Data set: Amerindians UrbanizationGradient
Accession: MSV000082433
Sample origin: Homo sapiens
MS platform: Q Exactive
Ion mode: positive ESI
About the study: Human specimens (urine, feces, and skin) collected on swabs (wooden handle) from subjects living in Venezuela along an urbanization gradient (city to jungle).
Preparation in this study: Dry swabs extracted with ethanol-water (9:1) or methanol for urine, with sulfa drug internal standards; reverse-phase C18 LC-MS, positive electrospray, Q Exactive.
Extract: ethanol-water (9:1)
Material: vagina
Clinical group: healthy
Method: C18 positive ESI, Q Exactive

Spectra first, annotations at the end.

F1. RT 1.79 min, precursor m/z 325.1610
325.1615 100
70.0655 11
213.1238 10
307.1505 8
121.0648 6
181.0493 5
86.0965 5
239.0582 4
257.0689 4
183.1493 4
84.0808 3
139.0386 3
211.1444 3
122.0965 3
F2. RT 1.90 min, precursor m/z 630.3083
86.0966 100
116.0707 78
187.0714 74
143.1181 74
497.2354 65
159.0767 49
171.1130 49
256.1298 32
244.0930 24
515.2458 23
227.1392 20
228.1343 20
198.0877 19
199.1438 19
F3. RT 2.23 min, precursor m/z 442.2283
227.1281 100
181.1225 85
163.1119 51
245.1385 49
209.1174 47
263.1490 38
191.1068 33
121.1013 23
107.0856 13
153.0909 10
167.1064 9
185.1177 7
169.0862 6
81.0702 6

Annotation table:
F1 (325.1610): Level 4: C12H24N2O8 | [M+H]+.
Annotated peaks: 70.0655 C4H8N+; 84.0808 C5H10N+; 86.0965 C5H12N+; 121.0648 C8H9O+; 122.0965 C8H12N+; 139.0386 C7H7O3+; 181.0493 C9H9O4+; 183.1493 C10H19N2O+; 211.1444 C11H19N2O2+; 213.1238 C10H17N2O3+; 307.1505 C12H23N2O7+; 325.1615 C12H25N2O8+ precursor
F2 (630.3083): C26H44N7O11+; most likely C26H43N7O11 as [M+H]+. No structure assigned. Class: Polypeptides.
Annotated peaks: 86.0966 C5H12N+; 116.0707 C5H10NO2+; 143.1181 C7H15N2O+; 159.0767 C6H11N2O3+; 171.1130 C8H15N2O2+; 187.0714 C7H11N2O4+; 198.0877 C8H12N3O3+; 199.1438 C10H19N2O2+; 227.1392 C11H19N2O3+; 228.1343 C10H18N3O3+; 497.2354 C21H33N6O8+; 515.2458 C21H35N6O9+
F3 (442.2283): C18H36NO11+; most likely C18H32O11 as [M+NH4]+. No structure assigned. Confidence 0.99.
Annotated peaks: 81.0702 C6H9+; 107.0856 C8H11+; 153.0909 C9H13O2+; 163.1119 C11H15O+; 167.1064 C10H15O2+; 169.0862 C9H13O3+; 181.1225 C11H17O2+; 185.1177 C10H17O3+; 191.1068 C12H15O2+; 209.1174 C12H17O3+; 227.1281 C12H19O4+; 245.1385 C12H21O5+; 263.1490 C12H23O6+
